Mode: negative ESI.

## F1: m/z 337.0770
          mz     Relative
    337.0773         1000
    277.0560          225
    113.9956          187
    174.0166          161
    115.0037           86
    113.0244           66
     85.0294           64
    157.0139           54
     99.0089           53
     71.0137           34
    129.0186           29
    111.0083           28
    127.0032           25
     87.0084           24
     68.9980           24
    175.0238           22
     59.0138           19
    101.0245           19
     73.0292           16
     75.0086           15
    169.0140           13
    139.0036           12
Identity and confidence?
C12H18O11, seen as [M-H]-. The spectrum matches ascorbyl glucoside, O=C1OC(C(O)CO)C(O)=C1OC1OC(CO)C(O)C(O)C1O (MSI level 2). Regioisomers cannot be ruled out by MS2. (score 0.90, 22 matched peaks).
Peaks:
- 59.0138: C2H3O2-
- 68.9980: C3HO2-
- 71.0137: C3H3O2-
- 73.0292: C3H5O2-
- 75.0086: C2H3O3-
- 85.0294: C4H5O2-
- 87.0084: C3H3O3-
- 99.0089: C4H3O3-
- 101.0245: C4H5O3-
- 111.0083: C5H3O3-
- 113.0244: C5H5O3-
- 113.9956: C4H2O4-•
- 115.0037: C4H3O4-
- 127.0032: C5H3O4-
- 129.0186: C5H5O4-
- 157.0139: C6H5O5-
- 169.0140: C7H5O5-
- 174.0166: C6H6O6-•
- 277.0560: C10H13O9-
- 337.0773: C12H17O11- precursor

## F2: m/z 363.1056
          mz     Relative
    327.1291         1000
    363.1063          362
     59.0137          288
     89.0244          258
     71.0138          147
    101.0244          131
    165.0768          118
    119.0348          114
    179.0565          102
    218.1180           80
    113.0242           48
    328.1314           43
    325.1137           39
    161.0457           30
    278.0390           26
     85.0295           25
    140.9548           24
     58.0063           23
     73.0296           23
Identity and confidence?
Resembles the [M+Cl]- spectrum of maltitol (OCC(O)C(O)C(OC1OC(CO)C(O)C(O)C1O)C(O)CO, m/z 379.1013); the precursor differs by -O. Ion C12H24ClO10-, neutral C12H24O10. Reads as one oxygen fewer (a deoxy form). The scaffold is a hypothesis. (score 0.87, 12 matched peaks).
Peaks:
- 59.0137: C2H3O2-
- 71.0138: C3H3O2-
- 73.0296: C3H5O2-
- 85.0295: C4H5O2-
- 89.0244: C3H5O3-
- 101.0244: C4H5O3-
- 113.0242: C5H5O3-
- 119.0348: C4H7O4-
- 161.0457: C6H9O5-
- 165.0768: C6H13O5-
- 179.0565: C6H11O6-
- 327.1291: C12H23O10-
- 363.1063: C12H24ClO10- precursor

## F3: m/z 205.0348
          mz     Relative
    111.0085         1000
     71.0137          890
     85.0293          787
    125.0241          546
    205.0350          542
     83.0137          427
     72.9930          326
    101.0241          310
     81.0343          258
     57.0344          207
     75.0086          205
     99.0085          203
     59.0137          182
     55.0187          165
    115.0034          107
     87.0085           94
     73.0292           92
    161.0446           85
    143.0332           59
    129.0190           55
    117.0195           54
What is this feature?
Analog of 2,3,4,5-tetrahydroxy-6-oxohexanoic acid (O=CC(O)C(O)C(O)C(O)C(=O)O); mass difference +12.0000, +C. Ion C7H9O7-, neutral C7H10O7. The scaffold is a hypothesis. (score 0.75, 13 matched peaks).
Peaks:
- 55.0187: C3H3O-
- 57.0344: C3H5O-
- 59.0137: C2H3O2-
- 71.0137: C3H3O2-
- 72.9930: C2HO3-
- 73.0292: C3H5O2-
- 75.0086: C2H3O3-
- 83.0137: C4H3O2-
- 85.0293: C4H5O2-
- 87.0085: C3H3O3-
- 99.0085: C4H3O3-
- 101.0241: C4H5O3-
- 111.0085: C5H3O3-
- 115.0034: C4H3O4-
- 125.0241: C6H5O3-
- 205.0350: C7H9O7- precursor

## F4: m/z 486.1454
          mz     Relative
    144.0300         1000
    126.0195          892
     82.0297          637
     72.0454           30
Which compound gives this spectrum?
The ion is C17H28NO15-. (p = 0.91).
Peaks:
- 82.0297: C4H4NO-
- 126.0195: C5H4NO3-
- 144.0300: C5H6NO4-

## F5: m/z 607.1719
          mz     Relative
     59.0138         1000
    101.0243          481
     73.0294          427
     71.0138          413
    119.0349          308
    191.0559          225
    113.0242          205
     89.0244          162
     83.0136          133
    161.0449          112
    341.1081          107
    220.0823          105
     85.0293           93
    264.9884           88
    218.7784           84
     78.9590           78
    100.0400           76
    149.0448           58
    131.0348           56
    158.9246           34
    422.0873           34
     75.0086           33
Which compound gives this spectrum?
The ion is C21H35O20-. This ion alone may not settle the call. (p = 0.93).
Peaks:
- 59.0138: C2H3O2-
- 71.0138: C3H3O2-
- 73.0294: C3H5O2-
- 83.0136: C4H3O2-
- 85.0293: C4H5O2-
- 89.0244: C3H5O3-
- 101.0243: C4H5O3-
- 113.0242: C5H5O3-
- 119.0349: C4H7O4-
- 131.0348: C5H7O4-
- 149.0448: C5H9O5-
- 161.0449: C6H9O5-
- 191.0559: C7H11O6-
- 341.1081: C12H21O11-

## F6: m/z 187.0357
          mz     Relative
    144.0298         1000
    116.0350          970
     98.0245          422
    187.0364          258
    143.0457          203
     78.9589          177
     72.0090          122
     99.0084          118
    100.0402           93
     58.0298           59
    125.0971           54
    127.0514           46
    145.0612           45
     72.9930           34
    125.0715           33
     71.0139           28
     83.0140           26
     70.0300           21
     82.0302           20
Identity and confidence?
C6H7N2O5-; most likely C6H8N2O5 as [M-H]-. No structure assigned. (p = 0.98).
Peaks:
- 58.0298: C2H4NO-
- 72.0090: C2H2NO2-
- 98.0245: C4H4NO2-
- 99.0084: C4H3O3-
- 100.0402: C4H6NO2-
- 116.0350: C4H6NO3-
- 143.0457: C5H7N2O3-
- 144.0298: C5H6NO4-
- 187.0364: C6H7N2O5- precursor
Possible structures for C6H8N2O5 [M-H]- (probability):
- O=C1NC(=O)C(CC(O)C(=O)O)N1 (in silico) 0.11
- 2-amino-3-(2,4-dioxo-1,3-oxazolidin-5-yl)propanoic acid, NC(CC1OC(=O)NC1=O)C(=O)O 0.09
- 3-[(4S)-4-hydroxy-2,5-dioxoimidazolidin-4-yl]propanoic acid, O=C(O)CCC1(O)NC(=O)NC1=O 0.08
- not listed 0.72

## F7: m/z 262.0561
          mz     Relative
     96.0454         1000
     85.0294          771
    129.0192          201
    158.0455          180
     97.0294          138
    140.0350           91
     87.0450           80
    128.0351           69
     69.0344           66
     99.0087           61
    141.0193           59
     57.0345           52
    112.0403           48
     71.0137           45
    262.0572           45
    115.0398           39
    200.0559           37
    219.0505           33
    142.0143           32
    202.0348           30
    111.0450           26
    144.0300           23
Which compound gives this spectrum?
The ion is C9H12NO8-. (p = 0.99).
Peaks:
- 57.0345: C3H5O-
- 69.0344: C4H5O-
- 71.0137: C3H3O2-
- 85.0294: C4H5O2-
- 87.0450: C4H7O2-
- 96.0454: C5H6NO-
- 97.0294: C5H5O2-
- 99.0087: C4H3O3-
- 112.0403: C5H6NO2-
- 128.0351: C5H6NO3-
- 129.0192: C5H5O4-
- 140.0350: C6H6NO3-
- 141.0193: C6H5O4-
- 158.0455: C6H8NO4-
- 262.0572: C9H12NO8- precursor

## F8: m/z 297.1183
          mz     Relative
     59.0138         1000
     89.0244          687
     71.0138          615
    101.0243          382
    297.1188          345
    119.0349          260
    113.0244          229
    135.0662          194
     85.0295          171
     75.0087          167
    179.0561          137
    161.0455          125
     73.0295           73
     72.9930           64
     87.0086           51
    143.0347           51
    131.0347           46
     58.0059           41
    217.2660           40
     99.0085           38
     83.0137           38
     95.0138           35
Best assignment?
The ion is C11H21O9-. (p = 1.00).
Peaks:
- 59.0138: C2H3O2-
- 71.0138: C3H3O2-
- 72.9930: C2HO3-
- 73.0295: C3H5O2-
- 75.0087: C2H3O3-
- 85.0295: C4H5O2-
- 87.0086: C3H3O3-
- 89.0244: C3H5O3-
- 101.0243: C4H5O3-
- 113.0244: C5H5O3-
- 119.0349: C4H7O4-
- 131.0347: C5H7O4-
- 135.0662: C5H11O4-
- 143.0347: C6H7O4-
- 161.0455: C6H9O5-
- 179.0561: C6H11O6-
- 297.1188: C11H21O9- precursor

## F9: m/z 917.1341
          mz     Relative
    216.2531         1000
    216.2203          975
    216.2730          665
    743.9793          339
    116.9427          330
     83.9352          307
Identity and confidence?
Unknown.

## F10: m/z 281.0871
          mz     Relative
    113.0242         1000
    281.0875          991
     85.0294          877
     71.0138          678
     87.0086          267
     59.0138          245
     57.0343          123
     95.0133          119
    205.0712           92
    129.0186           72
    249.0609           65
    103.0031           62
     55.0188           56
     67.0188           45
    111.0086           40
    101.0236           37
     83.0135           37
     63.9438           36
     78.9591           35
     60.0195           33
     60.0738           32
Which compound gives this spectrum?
The ion is C10H17O9-. (p = 1.00).
Peaks:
- 55.0188: C3H3O-
- 57.0343: C3H5O-
- 59.0138: C2H3O2-
- 67.0188: C4H3O-
- 71.0138: C3H3O2-
- 85.0294: C4H5O2-
- 87.0086: C3H3O3-
- 95.0133: C5H3O2-
- 103.0031: C3H3O4-
- 111.0086: C5H3O3-
- 113.0242: C5H5O3-
- 129.0186: C5H5O4-
- 205.0712: C8H13O6-
- 249.0609: C9H13O8-
- 281.0875: C10H17O9- precursor

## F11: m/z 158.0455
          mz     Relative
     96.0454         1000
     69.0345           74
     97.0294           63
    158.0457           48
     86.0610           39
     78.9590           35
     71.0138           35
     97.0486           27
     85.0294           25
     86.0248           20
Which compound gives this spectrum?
The ion is C6H8NO4-. (p = 1.00) Possibly an in-source product of F7.
Peaks:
- 69.0345: C4H5O-
- 96.0454: C5H6NO-
- 97.0294: C5H5O2-
- 158.0457: C6H8NO4- precursor

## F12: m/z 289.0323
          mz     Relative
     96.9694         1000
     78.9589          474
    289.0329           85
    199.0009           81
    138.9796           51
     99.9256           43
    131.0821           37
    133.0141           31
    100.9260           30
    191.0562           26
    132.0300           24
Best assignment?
C7H14O10P-; most likely C7H15O10P as [M-H]-. No structure assigned. Class: Organooxygen compounds. (p = 0.98).
Peaks:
- 78.9589: O3P-
- 96.9694: H2O4P-
- 138.9796: C2H4O5P-
- 199.0009: C4H8O7P-
- 289.0329: C7H14O10P- precursor
Possible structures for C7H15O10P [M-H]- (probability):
- Sedoheptulose 7-phosphate, O=C(CO)C(O)C(O)C(O)C(O)COP(=O)(O)O 0.49
- O=P(O)(O)OCC1OC(O)(CO)C(O)C(O)C1O 0.04
- not listed 0.47
